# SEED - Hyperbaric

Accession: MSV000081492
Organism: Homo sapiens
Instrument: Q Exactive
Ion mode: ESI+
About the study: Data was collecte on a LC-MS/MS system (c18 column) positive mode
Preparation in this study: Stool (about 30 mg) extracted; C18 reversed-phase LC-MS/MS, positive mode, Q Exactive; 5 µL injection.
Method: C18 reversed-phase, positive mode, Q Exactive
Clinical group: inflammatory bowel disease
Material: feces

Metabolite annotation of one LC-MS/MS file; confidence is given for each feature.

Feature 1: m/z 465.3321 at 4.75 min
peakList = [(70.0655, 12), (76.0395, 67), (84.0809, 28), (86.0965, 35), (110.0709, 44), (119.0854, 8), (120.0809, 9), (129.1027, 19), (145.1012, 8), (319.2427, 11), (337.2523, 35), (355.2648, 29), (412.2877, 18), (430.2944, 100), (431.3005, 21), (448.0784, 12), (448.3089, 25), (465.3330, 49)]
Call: Likely formula C26H41NO5 ([M+NH4]+, ion C26H45N2O5+). Class: Steroids and steroid derivatives. (p = 0.99).
Structure candidates for C26H41NO5 [M+NH4]+, most likely first: 7-oxo-glycolithocholate, CC(CCC(=O)NCC(=O)O)C1CCC2C3C(=O)CC4CC(O)CCC4(C)C3CCC12C (19%); none of these (81%)
Peak assignments: 70.0655: C4H8N+; 76.0395: C2H6NO2+; 84.0809: C5H10N+; 86.0965: C5H12N+; 119.0854: C9H11+; 120.0809: C8H10N+; 129.1027: C6H13N2O+; 145.1012: C11H13+; 319.2427: C24H31+; 337.2523: C24H33O+; 430.2944: C26H40NO4+; 465.3330: C26H45N2O5+ precursor

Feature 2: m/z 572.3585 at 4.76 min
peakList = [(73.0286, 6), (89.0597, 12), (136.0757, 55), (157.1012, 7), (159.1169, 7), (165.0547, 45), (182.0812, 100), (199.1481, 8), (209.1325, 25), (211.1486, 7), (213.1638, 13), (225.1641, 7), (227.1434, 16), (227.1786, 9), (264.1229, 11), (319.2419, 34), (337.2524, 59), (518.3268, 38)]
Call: [M+H]+ of Tyr-CA (C33H49NO7); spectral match. OC1CC2CC(O)CCC2(C)C2CC(O)C3(C)C(C(C)CCC(=O)NC(Cc4ccc(O)cc4)C(=O)O)CCC3C12.
Peak assignments: 136.0757: C8H10NO+ tyrosine immonium; 157.1012: C12H13+; 159.1169: C12H15+; 165.0547: C9H9O3+; 182.0812: C9H12NO3+; 199.1481: C15H19+; 209.1325: C16H17+; 211.1486: C16H19+; 213.1638: C16H21+; 225.1641: C17H21+; 227.1434: C16H19O+; 227.1786: C17H23+; 264.1229: C14H18NO4+; 319.2419: C24H31+; 337.2524: C24H33O+; 518.3268: C33H44NO4+

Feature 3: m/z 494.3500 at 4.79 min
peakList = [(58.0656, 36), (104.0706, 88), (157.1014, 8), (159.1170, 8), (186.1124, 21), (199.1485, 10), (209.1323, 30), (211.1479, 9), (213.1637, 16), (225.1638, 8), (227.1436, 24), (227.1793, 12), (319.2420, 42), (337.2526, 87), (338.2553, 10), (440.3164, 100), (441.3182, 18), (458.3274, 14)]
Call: Likely formula C28H47NO6 ([M+H]+, ion C28H48NO6+). Class: Steroids and steroid derivatives. (p = 0.94).
Structure candidates for C28H47NO6 [M+H]+, most likely first: CCOC(=O)CNC(=O)CCC(C)C1CCC2C3C(O)CC4CC(O)CCC4(C)C3CC(O)C12C (5%); CC(CCC(=O)NCCCC(=O)O)C1CCC2C3C(O)CC4CC(O)CCC4(C)C3CC(O)C12C (in silico) (5%); none of these (90%)
Peak assignments: 58.0656: C3H8N+; 104.0706: C4H10NO2+; 157.1014: C12H13+; 159.1170: C12H15+; 186.1124: C9H16NO3+; 199.1485: C15H19+; 209.1323: C16H17+; 211.1479: C16H19+; 213.1637: C16H21+; 225.1638: C17H21+; 227.1436: C16H19O+; 227.1793: C17H23+; 440.3164: C28H42NO3+; 458.3274: C28H44NO4+

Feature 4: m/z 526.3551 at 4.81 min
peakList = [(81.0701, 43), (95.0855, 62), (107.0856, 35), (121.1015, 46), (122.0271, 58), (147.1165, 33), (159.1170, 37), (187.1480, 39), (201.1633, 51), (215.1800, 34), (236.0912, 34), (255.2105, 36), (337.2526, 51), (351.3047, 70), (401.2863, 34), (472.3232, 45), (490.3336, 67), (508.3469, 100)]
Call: Composition C29H52NO5S+; not identified further. Class: Steroids and steroid derivatives. (p = 1.00).
Peak assignments: 81.0701: C6H9+; 95.0855: C7H11+; 107.0856: C8H11+; 121.1015: C9H13+; 122.0271: C3H8NO2S+; 147.1165: C11H15+; 159.1170: C12H15+; 187.1480: C14H19+; 201.1633: C15H21+; 215.1800: C16H23+; 236.0912: C12H14NO4+; 255.2105: C19H27+; 351.3047: C26H39+; 401.2863: C26H41OS+; 472.3232: C29H46NO2S+; 490.3336: C29H48NO3S+; 508.3469: C29H50NO4S+

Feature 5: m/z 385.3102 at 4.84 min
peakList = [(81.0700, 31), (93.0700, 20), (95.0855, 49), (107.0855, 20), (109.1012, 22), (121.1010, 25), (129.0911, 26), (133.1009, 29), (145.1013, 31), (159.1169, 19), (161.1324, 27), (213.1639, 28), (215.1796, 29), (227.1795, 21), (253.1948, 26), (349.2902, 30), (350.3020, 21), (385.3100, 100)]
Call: Composition C26H41O2+; not identified further. Class: Steroids and steroid derivatives. (p = 1.00).
Peak assignments: 81.0700: C6H9+; 93.0700: C7H9+; 95.0855: C7H11+; 107.0855: C8H11+; 109.1012: C8H13+; 121.1010: C9H13+; 129.0911: C7H13O2+; 133.1009: C10H13+; 145.1013: C11H13+; 159.1169: C12H15+; 161.1324: C12H17+; 213.1639: C16H21+; 215.1796: C16H23+; 227.1795: C17H23+; 253.1948: C19H25+; 349.2902: C26H37+; 385.3100: C26H41O2+ precursor

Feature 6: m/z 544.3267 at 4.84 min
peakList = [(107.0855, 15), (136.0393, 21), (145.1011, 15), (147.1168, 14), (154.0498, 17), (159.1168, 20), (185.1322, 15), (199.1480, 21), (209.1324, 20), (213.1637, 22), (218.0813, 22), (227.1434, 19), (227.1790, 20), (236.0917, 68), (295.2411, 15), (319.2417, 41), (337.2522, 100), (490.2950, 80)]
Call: Likely formula C31H45NO7 ([M+H]+, ion C31H46NO7+). Class: Steroids and steroid derivatives. (p = 0.92).
Structure candidates for C31H45NO7 [M+H]+, most likely first: CC(CCC(=O)Nc1ccc(O)c(C(=O)O)c1)C1CCC2C3C(O)CC4CC(O)CCC4(C)C3CC(O)C12C (in silico) (17%); none of these (83%)
Peak assignments: 107.0855: C8H11+; 136.0393: C7H6NO2+; 145.1011: C11H13+; 147.1168: C11H15+; 154.0498: C7H8NO3+; 159.1168: C12H15+; 185.1322: C14H17+; 199.1480: C15H19+; 209.1324: C16H17+; 213.1637: C16H21+; 218.0813: C12H12NO3+; 227.1434: C16H19O+; 227.1790: C17H23+; 236.0917: C12H14NO4+; 295.2411: C22H31+; 319.2417: C24H31+; 337.2522: C24H33O+; 490.2950: C31H40NO4+

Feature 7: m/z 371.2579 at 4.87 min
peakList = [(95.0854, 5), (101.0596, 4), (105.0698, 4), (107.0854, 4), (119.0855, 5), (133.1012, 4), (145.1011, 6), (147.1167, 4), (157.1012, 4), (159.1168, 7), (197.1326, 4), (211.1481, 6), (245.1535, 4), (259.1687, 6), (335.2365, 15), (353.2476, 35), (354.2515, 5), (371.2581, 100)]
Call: Composition C24H35O3+; not identified further. Class: Steroids and steroid derivatives. (p = 1.00).
Peak assignments: 95.0854: C7H11+; 101.0596: C5H9O2+; 105.0698: C8H9+; 107.0854: C8H11+; 119.0855: C9H11+; 133.1012: C10H13+; 145.1011: C11H13+; 147.1167: C11H15+; 157.1012: C12H13+; 159.1168: C12H15+; 197.1326: C15H17+; 211.1481: C16H19+; 245.1535: C16H21O2+; 259.1687: C17H23O2+; 335.2365: C24H31O+; 353.2476: C24H33O2+; 371.2581: C24H35O3+ precursor

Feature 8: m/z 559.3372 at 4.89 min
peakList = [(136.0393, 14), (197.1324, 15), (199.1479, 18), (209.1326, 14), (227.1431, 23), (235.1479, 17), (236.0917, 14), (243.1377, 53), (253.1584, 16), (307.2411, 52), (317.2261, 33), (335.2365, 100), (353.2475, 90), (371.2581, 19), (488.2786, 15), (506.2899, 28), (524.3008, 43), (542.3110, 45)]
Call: Likely formula C31H43NO7 ([M+NH4]+, ion C31H47N2O7+). Class: Steroids and steroid derivatives. (p = 0.94).
Structure candidates for C31H43NO7 [M+NH4]+, most likely first: CC(CCC(=O)Nc1ccc(O)c(C(=O)O)c1)C1CCC2C3C(=O)CC4CC(O)CCC4(C)C3CC(O)C12C (in silico) (20%); none of these (80%)
Peak assignments: 136.0393: C7H6NO2+; 197.1324: C15H17+; 199.1479: C15H19+; 209.1326: C16H17+; 227.1431: C16H19O+; 235.1479: C18H19+; 236.0917: C12H14NO4+; 243.1377: C16H19O2+; 253.1584: C18H21O+; 307.2411: C23H31+; 317.2261: C24H29+; 335.2365: C24H31O+; 353.2475: C24H33O2+; 371.2581: C24H35O3+; 488.2786: C31H38NO4+; 506.2899: C31H40NO5+; 524.3008: C31H42NO6+; 542.3110: C31H44NO7+

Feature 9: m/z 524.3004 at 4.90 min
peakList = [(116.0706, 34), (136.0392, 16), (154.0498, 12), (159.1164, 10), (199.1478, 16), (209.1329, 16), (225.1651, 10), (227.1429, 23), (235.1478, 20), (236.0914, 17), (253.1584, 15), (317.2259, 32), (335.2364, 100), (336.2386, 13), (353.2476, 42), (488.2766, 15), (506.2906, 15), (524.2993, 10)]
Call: Ion formula probably C31H42NO6+. (p = 0.77) Possibly an in-source product of 8.
Peak assignments: 116.0706: C5H10NO2+; 136.0392: C7H6NO2+; 154.0498: C7H8NO3+; 159.1164: C12H15+; 199.1478: C15H19+; 209.1329: C16H17+; 227.1429: C16H19O+; 235.1478: C18H19+; 236.0914: C12H14NO4+; 253.1584: C18H21O+; 317.2259: C24H29+; 335.2364: C24H31O+; 353.2476: C24H33O2+; 506.2906: C31H40NO5+; 524.2993: C31H42NO6+ precursor

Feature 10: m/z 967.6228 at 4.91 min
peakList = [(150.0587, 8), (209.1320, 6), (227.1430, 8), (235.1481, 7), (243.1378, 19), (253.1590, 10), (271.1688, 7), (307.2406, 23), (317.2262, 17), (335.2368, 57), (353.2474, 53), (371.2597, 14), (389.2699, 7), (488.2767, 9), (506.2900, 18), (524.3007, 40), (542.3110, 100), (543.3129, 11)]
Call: Unassigned.

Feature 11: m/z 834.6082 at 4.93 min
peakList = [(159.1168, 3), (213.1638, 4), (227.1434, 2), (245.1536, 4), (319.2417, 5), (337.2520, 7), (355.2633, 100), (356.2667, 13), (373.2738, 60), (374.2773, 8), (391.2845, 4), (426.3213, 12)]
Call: Composition C48H84NO10+; not identified further. (p = 0.95).
Peak assignments: 245.1536: C16H21O2+; 319.2417: C24H31+; 337.2520: C24H33O+; 355.2633: C24H35O2+; 373.2738: C24H37O3+; 426.3213: C24H44NO5+

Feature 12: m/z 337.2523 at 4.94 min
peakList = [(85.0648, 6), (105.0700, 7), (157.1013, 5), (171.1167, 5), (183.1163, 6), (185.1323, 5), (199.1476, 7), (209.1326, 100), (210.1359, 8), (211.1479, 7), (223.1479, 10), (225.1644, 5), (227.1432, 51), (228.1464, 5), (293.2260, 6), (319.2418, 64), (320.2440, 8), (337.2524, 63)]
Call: Ion formula probably C24H33O+. (p = 0.84).
Peak assignments: 85.0648: C5H9O+; 105.0700: C8H9+; 157.1013: C12H13+; 171.1167: C13H15+; 183.1163: C14H15+; 185.1323: C14H17+; 199.1476: C15H19+; 209.1326: C16H17+; 211.1479: C16H19+; 223.1479: C17H19+; 225.1644: C17H21+; 227.1432: C16H19O+; 293.2260: C22H29+; 319.2418: C24H31+; 337.2524: C24H33O+ precursor

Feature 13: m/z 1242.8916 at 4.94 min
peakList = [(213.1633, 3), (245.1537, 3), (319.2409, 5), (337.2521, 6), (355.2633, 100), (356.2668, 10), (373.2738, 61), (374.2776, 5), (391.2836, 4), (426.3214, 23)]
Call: Unassigned.

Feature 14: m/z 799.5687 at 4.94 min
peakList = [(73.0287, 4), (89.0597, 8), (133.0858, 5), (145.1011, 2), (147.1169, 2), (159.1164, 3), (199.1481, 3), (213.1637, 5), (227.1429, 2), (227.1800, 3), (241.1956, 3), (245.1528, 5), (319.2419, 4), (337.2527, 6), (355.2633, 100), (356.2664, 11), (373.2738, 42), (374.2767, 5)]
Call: Unknown.

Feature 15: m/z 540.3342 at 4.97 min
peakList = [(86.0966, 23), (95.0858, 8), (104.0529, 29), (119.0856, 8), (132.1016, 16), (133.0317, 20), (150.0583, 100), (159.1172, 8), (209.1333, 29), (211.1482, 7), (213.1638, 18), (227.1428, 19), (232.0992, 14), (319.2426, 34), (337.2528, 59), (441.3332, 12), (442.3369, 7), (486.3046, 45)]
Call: Tentative: Met-CA (C29H49NO6S, [M+H]+), CSCCC(NC(=O)CCC(C)C1CCC2C3C(O)CC4CC(O)CCC4(C)C3CC(O)C12C)C(=O)O, or a close isomer.
Peak assignments: 95.0858: C7H11+; 104.0529: C4H10NS+; 119.0856: C9H11+; 133.0317: C5H9O2S+; 150.0583: C5H12NO2S+; 159.1172: C12H15+; 209.1333: C16H17+; 211.1482: C16H19+; 213.1638: C16H21+; 227.1428: C16H19O+; 232.0992: C10H18NO3S+; 486.3046: C29H44NO3S+

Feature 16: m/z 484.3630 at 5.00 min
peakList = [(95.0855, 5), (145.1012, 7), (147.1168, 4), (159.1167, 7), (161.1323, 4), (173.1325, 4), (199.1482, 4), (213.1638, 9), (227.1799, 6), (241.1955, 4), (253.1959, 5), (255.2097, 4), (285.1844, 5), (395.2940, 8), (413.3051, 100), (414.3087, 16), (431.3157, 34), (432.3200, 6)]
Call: CC(CCCC(CO)C(=O)O)C1CCC2C3C(O)CC4CC(O)CCC4(C)C3CC(O)C12C or a close isomer (C27H46O6, [M+NH4]+). Class: Steroids and steroid derivatives. (p = 0.90).
Structure candidates for C27H46O6 [M+NH4]+, most likely first: CC(CCC(O)C(C)C(=O)O)C1CCC2C3C(O)CC4CC(O)CCC4(C)C3CC(O)C12C (24%); CC(CCCC(CO)C(=O)O)C1CCC2C3C(O)CC4CC(O)CCC4(C)C3CC(O)C12C (13%); CC(CC(O)CC(C)C1CCC2C3C(O)CC4CC(O)CCC4(C)C3CC(O)C12C)C(=O)O (4%); CC(CCCC(C)C1CCC2C3C(O)CC4CC(O)C(O)CC4(C)C3CC(O)C12C)C(=O)O (3%); none of these (56%)
Peak assignments: 95.0855: C7H11+; 145.1012: C11H13+; 159.1167: C12H15+; 161.1323: C12H17+; 213.1638: C16H21+; 227.1799: C17H23+; 241.1955: C18H25+; 253.1959: C19H25+; 395.2940: C27H39O2+; 413.3051: C27H41O3+; 431.3157: C27H43O4+

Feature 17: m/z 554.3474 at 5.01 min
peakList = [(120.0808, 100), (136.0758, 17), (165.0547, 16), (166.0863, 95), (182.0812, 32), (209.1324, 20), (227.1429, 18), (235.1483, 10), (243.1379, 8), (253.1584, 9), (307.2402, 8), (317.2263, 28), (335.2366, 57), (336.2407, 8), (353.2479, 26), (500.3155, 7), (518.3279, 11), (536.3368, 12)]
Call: Composition C33H48NO6+; not identified further. Class: Steroids and steroid derivatives. (p = 1.00).
Peak assignments: 120.0808: C8H10N+; 136.0758: C8H10NO+; 165.0547: C9H9O3+; 166.0863: C9H12NO2+; 182.0812: C9H12NO3+; 209.1324: C16H17+; 227.1429: C16H19O+; 235.1483: C18H19+; 243.1379: C16H19O2+; 253.1584: C18H21O+; 317.2263: C24H29+; 335.2366: C24H31O+; 353.2479: C24H33O2+; 500.3155: C33H42NO3+; 518.3279: C33H44NO4+; 536.3368: C33H46NO5+

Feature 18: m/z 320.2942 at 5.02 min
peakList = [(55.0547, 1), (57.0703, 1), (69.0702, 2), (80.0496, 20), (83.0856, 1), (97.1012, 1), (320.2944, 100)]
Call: Likely formula C21H38NO ([M]+, ion C21H38NO+). Class: Pyridines and derivatives. (p = 0.85).
Structure candidates for C21H38NO [M]+, most likely first: 16-pyridin-1-ium-1-ylhexadecan-1-ol, OCCCCCCCCCCCCCCCC[n+]1ccccc1 (16%); none of these (84%)
Peak assignments: 55.0547: C4H7+; 69.0702: C5H9+; 80.0496: C5H6N+; 83.0856: C6H11+; 320.2944: C21H38NO+ precursor

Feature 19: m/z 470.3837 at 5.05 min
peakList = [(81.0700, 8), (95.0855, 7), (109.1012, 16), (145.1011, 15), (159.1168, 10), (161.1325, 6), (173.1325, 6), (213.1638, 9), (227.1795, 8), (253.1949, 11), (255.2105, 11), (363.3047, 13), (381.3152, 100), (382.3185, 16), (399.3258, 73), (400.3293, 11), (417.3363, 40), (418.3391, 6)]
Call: Likely formula C27H48O5 ([M+NH4]+, ion C27H52NO5+). Class: Steroids and steroid derivatives. (p = 0.99).
Structure candidates for C27H48O5 [M+NH4]+, most likely first: 5beta-Bufol, CC(CCCC(C)(O)CO)C1CCC2C3C(O)CC4CC(O)CCC4(C)C3CC(O)C12C (14%); 5b-Cholestane-3a,7a,12a,24,25-pentol, CC(CCC(O)C(C)(C)O)C1CCC2C3C(O)CC4CC(O)CCC4(C)C3CC(O)C12C (8%); 5b-Cholestane-3a,7a,12a,23R,25-pentol, CC(CC(O)CC(C)(C)O)C1CCC2C3C(O)CC4CC(O)CCC4(C)C3CC(O)C12C (5%); 5beta-cholestane-3alpha,7alpha,12alpha,24,26-pentol, CC(CO)C(O)CCC(C)C1CCC2C3C(O)CC4CC(O)CCC4(C)C3CC(O)C12C (4%); none of these (69%)
Peak assignments: 81.0700: C6H9+; 95.0855: C7H11+; 109.1012: C8H13+; 145.1011: C11H13+; 159.1168: C12H15+; 161.1325: C12H17+; 173.1325: C13H17+; 213.1638: C16H21+; 227.1795: C17H23+; 253.1949: C19H25+; 255.2105: C19H27+; 381.3152: C27H41O+; 399.3258: C27H43O2+; 417.3363: C27H45O3+

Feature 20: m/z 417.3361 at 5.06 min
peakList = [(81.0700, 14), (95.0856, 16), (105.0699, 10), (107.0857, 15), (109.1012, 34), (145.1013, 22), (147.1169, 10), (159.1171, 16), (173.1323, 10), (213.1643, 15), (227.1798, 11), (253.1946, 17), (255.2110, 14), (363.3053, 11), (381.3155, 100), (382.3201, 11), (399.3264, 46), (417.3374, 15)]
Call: Composition C27H45O3+; not identified further. Class: Steroids and steroid derivatives. (p = 1.00).
Peak assignments: 81.0700: C6H9+; 95.0856: C7H11+; 105.0699: C8H9+; 107.0857: C8H11+; 109.1012: C8H13+; 145.1013: C11H13+; 147.1169: C11H15+; 159.1171: C12H15+; 173.1323: C13H17+; 213.1643: C16H21+; 227.1798: C17H23+; 255.2110: C19H27+; 363.3053: C27H39+; 381.3155: C27H41O+; 399.3264: C27H43O2+; 417.3374: C27H45O3+ precursor

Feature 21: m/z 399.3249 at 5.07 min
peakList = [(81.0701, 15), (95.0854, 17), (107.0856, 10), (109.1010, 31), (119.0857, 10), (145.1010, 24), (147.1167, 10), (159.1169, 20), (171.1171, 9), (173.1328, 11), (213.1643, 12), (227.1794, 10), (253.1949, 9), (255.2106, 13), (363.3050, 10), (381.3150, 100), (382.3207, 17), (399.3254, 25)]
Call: Composition C27H43O2+; not identified further. Class: Steroids and steroid derivatives. (p = 1.00).
Peak assignments: 81.0701: C6H9+; 95.0854: C7H11+; 107.0856: C8H11+; 109.1010: C8H13+; 119.0857: C9H11+; 145.1010: C11H13+; 147.1167: C11H15+; 159.1169: C12H15+; 171.1171: C13H15+; 173.1328: C13H17+; 213.1643: C16H21+; 227.1794: C17H23+; 253.1949: C19H25+; 255.2106: C19H27+; 363.3050: C27H39+; 381.3150: C27H41O+; 399.3254: C27H43O2+ precursor

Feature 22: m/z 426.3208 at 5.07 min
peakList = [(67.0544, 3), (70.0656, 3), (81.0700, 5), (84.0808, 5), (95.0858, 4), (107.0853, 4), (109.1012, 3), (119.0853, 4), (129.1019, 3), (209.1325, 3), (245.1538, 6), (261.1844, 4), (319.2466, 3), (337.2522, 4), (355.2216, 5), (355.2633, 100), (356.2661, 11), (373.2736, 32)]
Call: Composition C24H44NO5+; not identified further. Class: Steroids and steroid derivatives. (p = 1.00).
Peak assignments: 81.0700: C6H9+; 107.0853: C8H11+; 337.2522: C24H33O+; 355.2633: C24H35O2+; 373.2736: C24H37O3+

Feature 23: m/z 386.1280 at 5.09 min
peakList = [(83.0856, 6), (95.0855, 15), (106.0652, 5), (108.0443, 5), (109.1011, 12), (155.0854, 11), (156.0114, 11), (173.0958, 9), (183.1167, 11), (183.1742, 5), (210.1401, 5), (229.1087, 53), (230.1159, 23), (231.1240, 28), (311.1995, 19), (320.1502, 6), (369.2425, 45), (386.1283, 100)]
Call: Likely formula C18H19N5O3S ([M+H]+, ion C18H20N5O3S+). (p = 0.92).
Peak assignments: 83.0856: C6H11+; 95.0855: C7H11+; 106.0652: C7H8N+; 108.0443: C6H6NO+; 109.1011: C8H13+; 155.0854: C12H11+; 156.0114: C6H6NO2S+; 173.0958: C12H13O+; 183.1167: C14H15+; 229.1087: C12H13N4O+; 230.1159: C12H14N4O+•; 231.1240: C12H15N4O+; 320.1502: C18H18N5O+; 386.1283: C18H20N5O3S+ precursor

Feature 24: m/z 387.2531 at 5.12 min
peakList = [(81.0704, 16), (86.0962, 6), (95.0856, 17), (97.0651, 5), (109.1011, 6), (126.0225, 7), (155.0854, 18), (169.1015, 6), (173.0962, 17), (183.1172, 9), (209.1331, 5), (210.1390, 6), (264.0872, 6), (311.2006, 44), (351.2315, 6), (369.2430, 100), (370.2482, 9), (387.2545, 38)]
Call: Composition C24H35O4+; not identified further. (p = 1.00).
Peak assignments: 81.0704: C6H9+; 95.0856: C7H11+; 97.0651: C6H9O+; 109.1011: C8H13+; 155.0854: C12H11+; 169.1015: C13H13+; 173.0962: C12H13O+; 183.1172: C14H15+; 209.1331: C16H17+; 311.2006: C21H27O2+; 351.2315: C24H31O2+; 369.2430: C24H33O3+; 387.2545: C24H35O4+ precursor

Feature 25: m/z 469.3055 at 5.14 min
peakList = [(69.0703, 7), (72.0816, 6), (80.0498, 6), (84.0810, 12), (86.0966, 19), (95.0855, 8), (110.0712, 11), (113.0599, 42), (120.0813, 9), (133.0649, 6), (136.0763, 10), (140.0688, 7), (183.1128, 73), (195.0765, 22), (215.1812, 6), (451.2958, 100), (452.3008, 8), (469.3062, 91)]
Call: Ion formula probably C28H41N2O4+. (p = 0.85).
Peak assignments: 69.0703: C5H9+; 72.0816: C4H10N+; 80.0498: C5H6N+; 84.0810: C5H10N+; 86.0966: C5H12N+; 95.0855: C7H11+; 113.0599: C6H9O2+; 120.0813: C8H10N+; 133.0649: C9H9O+; 136.0763: C8H10NO+; 183.1128: C9H15N2O2+; 195.0765: C9H11N2O3+; 451.2958: C28H39N2O3+; 469.3062: C28H41N2O4+ precursor

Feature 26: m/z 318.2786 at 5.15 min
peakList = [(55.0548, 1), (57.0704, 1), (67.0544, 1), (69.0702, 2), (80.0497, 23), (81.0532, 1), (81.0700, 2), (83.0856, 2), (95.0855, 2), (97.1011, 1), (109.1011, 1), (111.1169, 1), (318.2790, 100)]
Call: Composition C21H36NO+; not identified further. (p = 1.00).
Peak assignments: 69.0702: C5H9+; 80.0497: C5H6N+; 81.0700: C6H9+; 83.0856: C6H11+; 95.0855: C7H11+; 97.1011: C7H13+; 109.1011: C8H13+; 318.2790: C21H36NO+ precursor

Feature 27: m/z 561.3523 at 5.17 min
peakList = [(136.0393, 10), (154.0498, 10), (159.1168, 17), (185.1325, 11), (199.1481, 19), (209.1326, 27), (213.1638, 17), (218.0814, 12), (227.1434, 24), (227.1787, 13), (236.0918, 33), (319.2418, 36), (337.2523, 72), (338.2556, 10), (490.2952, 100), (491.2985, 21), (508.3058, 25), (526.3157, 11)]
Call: Likely formula C31H45NO7 ([M+NH4]+, ion C31H49N2O7+). Class: Steroids and steroid derivatives. (p = 0.97).
Structure candidates for C31H45NO7 [M+NH4]+, most likely first: CC(CCC(=O)Nc1ccc(O)c(C(=O)O)c1)C1CCC2C3C(O)CC4CC(O)CCC4(C)C3CC(O)C12C (in silico) (15%); none of these (85%)
Peak assignments: 136.0393: C7H6NO2+; 154.0498: C7H8NO3+; 159.1168: C12H15+; 185.1325: C14H17+; 199.1481: C15H19+; 209.1326: C16H17+; 213.1638: C16H21+; 218.0814: C12H12NO3+; 227.1434: C16H19O+; 227.1787: C17H23+; 236.0918: C12H14NO4+; 319.2418: C24H31+; 337.2523: C24H33O+; 490.2952: C31H40NO4+; 508.3058: C31H42NO5+; 526.3157: C31H44NO6+

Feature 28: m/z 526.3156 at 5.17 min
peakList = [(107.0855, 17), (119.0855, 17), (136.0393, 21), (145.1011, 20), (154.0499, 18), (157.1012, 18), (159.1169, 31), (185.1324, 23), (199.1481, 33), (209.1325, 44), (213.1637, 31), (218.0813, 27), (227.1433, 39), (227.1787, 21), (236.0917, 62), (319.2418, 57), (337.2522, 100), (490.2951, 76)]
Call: Ion formula probably C31H44NO6+. (p = 0.80).
Peak assignments: 107.0855: C8H11+; 119.0855: C9H11+; 136.0393: C7H6NO2+; 145.1011: C11H13+; 154.0499: C7H8NO3+; 157.1012: C12H13+; 159.1169: C12H15+; 185.1324: C14H17+; 199.1481: C15H19+; 209.1325: C16H17+; 213.1637: C16H21+; 218.0813: C12H12NO3+; 227.1433: C16H19O+; 227.1787: C17H23+; 236.0917: C12H14NO4+; 319.2418: C24H31+; 337.2522: C24H33O+; 490.2951: C31H40NO4+

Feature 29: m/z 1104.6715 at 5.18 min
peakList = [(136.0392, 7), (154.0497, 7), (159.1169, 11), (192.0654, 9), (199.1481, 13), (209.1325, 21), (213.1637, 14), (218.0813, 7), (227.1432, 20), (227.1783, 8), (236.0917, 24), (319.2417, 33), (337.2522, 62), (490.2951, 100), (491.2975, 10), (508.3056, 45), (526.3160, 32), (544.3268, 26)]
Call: Composition C62H94N3O14+; not identified further. This ion alone may not settle the call. (p = 0.91).
Peak assignments: 136.0392: C7H6NO2+; 154.0497: C7H8NO3+; 159.1169: C12H15+; 192.0654: C10H10NO3+; 199.1481: C15H19+; 209.1325: C16H17+; 213.1637: C16H21+; 218.0813: C12H12NO3+; 227.1432: C16H19O+; 236.0917: C12H14NO4+; 319.2417: C24H31+; 337.2522: C24H33O+; 508.3056: C31H42NO5+
